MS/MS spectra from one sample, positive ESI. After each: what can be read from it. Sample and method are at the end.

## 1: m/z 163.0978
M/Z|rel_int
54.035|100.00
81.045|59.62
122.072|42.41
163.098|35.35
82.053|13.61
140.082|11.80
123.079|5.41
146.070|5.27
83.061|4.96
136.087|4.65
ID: Ion formula C8H11N4+; adduct and structure open. Elutes at 7.2 min.
Peak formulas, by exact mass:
  54.035: C3H4N+ (C5H7N3 lost)
  81.045: C4H5N2+ (C4H6N2 lost)
  83.061: C4H7N2+ (C4H4N2 lost)
  122.072: C6H8N3+ (C2H3N lost)
  136.087: C7H10N3+ (HCN lost)
  163.098: precursor

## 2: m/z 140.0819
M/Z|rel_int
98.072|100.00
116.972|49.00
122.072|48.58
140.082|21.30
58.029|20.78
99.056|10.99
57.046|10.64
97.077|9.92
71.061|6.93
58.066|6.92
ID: Likely formula C6H9N3O ([M+H]+, ion C6H10N3O+). Elutes at 6.7 min.
Peak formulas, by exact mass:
  57.046: C2H5N2+ (C4H5NO lost)
  58.029: C2H4NO+ (C4H6N2 lost)
  58.066: C3H8N+ (C3H2N2O lost)
  71.061: C3H7N2+ (C3H3NO lost)
  97.077: C5H9N2+ (HNCO lost)
  98.072: C4H8N3+ (C2H2O lost)
  99.056: C4H7N2O+ (C2H3N lost)
  122.072: C6H8N3+ (H2O lost)
  140.082: precursor

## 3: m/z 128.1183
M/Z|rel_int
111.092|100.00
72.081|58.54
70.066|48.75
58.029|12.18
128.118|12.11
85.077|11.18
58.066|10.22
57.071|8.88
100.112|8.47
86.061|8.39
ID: Likely formula C6H13N3 ([M+H]+, ion C6H14N3+). Elutes at 6.9 min.
Peak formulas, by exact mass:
  57.071: C4H9+ (C2H5N3 lost)
  58.066: C3H8N+ (C3H6N2 lost)
  70.066: C4H8N+ (C2H6N2 lost)
  72.081: C4H10N+ (C2H4N2 lost)
  85.077: C4H9N2+ (C2H5N lost)
  111.092: C6H11N2+ (NH3 lost)
  128.118: precursor

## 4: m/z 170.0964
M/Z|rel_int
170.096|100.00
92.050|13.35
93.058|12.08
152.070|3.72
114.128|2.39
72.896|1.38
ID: Ion formula C12H12N+; adduct and structure open. Elutes at 6.5 min.
Peak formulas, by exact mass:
  92.050: C6H6N+ (C6H6 lost)
  93.058: C6H7N+•
  170.096: precursor

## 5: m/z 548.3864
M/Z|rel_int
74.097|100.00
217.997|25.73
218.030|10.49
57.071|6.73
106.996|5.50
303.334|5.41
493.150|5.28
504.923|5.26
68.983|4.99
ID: No confident match or formula. Elutes at 6.7 min.

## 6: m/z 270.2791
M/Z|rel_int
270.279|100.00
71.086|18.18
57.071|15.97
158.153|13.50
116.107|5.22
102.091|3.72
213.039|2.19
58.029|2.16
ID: Likely formula C17H35NO ([M+H]+, ion C17H36NO+). Elutes at 6.2 min.
Structure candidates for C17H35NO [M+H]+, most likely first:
  N,N-bis(2-ethylhexyl)formamide, CCCCC(CC)CN(C=O)CC(CC)CCCC: 0.28
  N,N-dioctylformamide, CCCCCCCCN(C=O)CCCCCCCC: 0.06
  N-octylnonanamide, CCCCCCCCNC(=O)CCCCCCCC: 0.04
  none of these: 0.62
Peak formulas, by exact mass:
  57.071: C4H9+
  58.029: C2H4NO+
  71.086: C5H11+ (C12H25NO lost)
  102.091: C5H12NO+ (C12H24 lost)
  116.107: C6H14NO+ (C11H22 lost)
  270.279: precursor

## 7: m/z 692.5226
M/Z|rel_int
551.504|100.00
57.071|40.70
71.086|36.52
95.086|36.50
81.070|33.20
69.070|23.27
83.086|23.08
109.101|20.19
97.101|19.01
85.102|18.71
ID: phosphatidylethanolamine; PE 32:0; C37H74NO8P; [M+H]+. Sum composition; the individual chains are not resolved. Elutes at 6.1 min.
Peak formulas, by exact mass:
  57.071: C4H9+
  69.070: C5H9+
  71.086: C5H11+
  81.070: C6H9+
  83.086: C6H11+
  85.102: C6H13+
  95.086: C7H11+
  97.101: C7H13+
  109.101: C8H13+
  551.504: C35H67O4+ (C2H8NO4P lost)

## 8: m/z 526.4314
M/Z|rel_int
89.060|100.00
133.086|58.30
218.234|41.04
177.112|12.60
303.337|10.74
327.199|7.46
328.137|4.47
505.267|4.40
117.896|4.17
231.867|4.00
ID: Likely formula C27H56O8 ([M+NH4]+, ion C27H60NO8+). Elutes at 6.0 min.
Structure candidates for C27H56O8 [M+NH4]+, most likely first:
  CCCCCCCCCCCCCOCCOCCOCCOCCOCCOCCOCCO: 0.19
  CCCCCCCCCCCC(C)OCCOCCOCCOCCOCCOCCOCCO (in silico): 0.10
  none of these: 0.71

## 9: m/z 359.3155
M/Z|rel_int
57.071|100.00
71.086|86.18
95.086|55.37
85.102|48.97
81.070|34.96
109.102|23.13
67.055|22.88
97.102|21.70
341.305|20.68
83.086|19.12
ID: [M+H]+ of MG 18:0, C21H42O4; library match, given at the level the spectrum supports. Branching and the place of the chain on the backbone are not determined. Elutes at 6.3 min.
Peak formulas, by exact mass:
  57.071: C4H9+
  67.055: C5H7+
  71.086: C5H11+
  81.070: C6H9+
  83.086: C6H11+
  85.102: C6H13+
  95.086: C7H11+
  97.102: C7H13+
  109.102: C8H13+
  341.305: C21H41O3+ (H2O lost)

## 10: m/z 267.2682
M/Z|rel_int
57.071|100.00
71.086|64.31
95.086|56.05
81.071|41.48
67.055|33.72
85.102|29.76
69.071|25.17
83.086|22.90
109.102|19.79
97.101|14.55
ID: Ion formula C18H35O+; adduct and structure open. Elutes at 6.3 min.
Peak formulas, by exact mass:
  57.071: C4H9+
  67.055: C5H7+
  69.071: C5H9+ (C13H26O lost)
  71.086: C5H11+ (C13H24O lost)
  81.071: C6H9+ (C12H26O lost)
  83.086: C6H11+ (C12H24O lost)
  85.102: C6H13+ (C12H22O lost)
  95.086: C7H11+ (C11H24O lost)
  97.101: C7H13+ (C11H22O lost)
  109.102: C8H13+ (C10H22O lost)

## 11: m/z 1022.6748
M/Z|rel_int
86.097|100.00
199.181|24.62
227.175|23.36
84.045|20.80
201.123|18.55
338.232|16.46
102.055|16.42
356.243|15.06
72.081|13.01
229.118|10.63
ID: [M+H]+, C52H91N7O13, CC(C)CCCCCCCCC1CC(=O)NC(CCC(=O)O)C(=O)NC(CC(C)C)C(=O)NC(CC(C)C)C(=O)NC(C(C)C)C(=O)NC(CC(=O)O)C(=O)NC(CC(C)C)C(=O)NC(CC(C)C)C(=O)O1, Surfactin B [level 2] Chain, branch and double-bond positions are not determined. Elutes at 6.2 min.
Peak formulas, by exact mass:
  84.045: C4H6NO+
  86.097: C5H12N+
  102.055: C4H8NO2+
  199.181: C11H23N2O+
  201.123: C9H17N2O3+
  227.175: C12H23N2O2+
  229.118: C10H17N2O4+

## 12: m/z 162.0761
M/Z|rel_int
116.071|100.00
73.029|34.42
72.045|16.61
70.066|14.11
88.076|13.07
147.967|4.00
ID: Likely formula C6H11NO4 ([M+H]+, ion C6H12NO4+). Elutes at 6.3 min.
Peak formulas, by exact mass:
  70.066: C4H8N+ (C2H4O4 lost)
  72.045: C3H6NO+ (C3H6O3 lost)
  73.029: C3H5O2+ (C3H7NO2 lost)
  88.076: C4H10NO+ (C2H2O3 lost)
  116.071: C5H10NO2+ (CH2O2 lost)

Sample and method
Listed for the study as a whole: Botrytis cinerea, Bacillus subtilis
Mass spectrometer: Q Exactive HF
Study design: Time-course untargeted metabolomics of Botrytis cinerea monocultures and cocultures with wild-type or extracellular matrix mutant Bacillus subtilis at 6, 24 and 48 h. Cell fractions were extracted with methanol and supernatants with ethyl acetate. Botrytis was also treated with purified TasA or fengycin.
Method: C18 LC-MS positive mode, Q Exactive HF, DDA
Study: Botrytis-Bacillus - Interaction
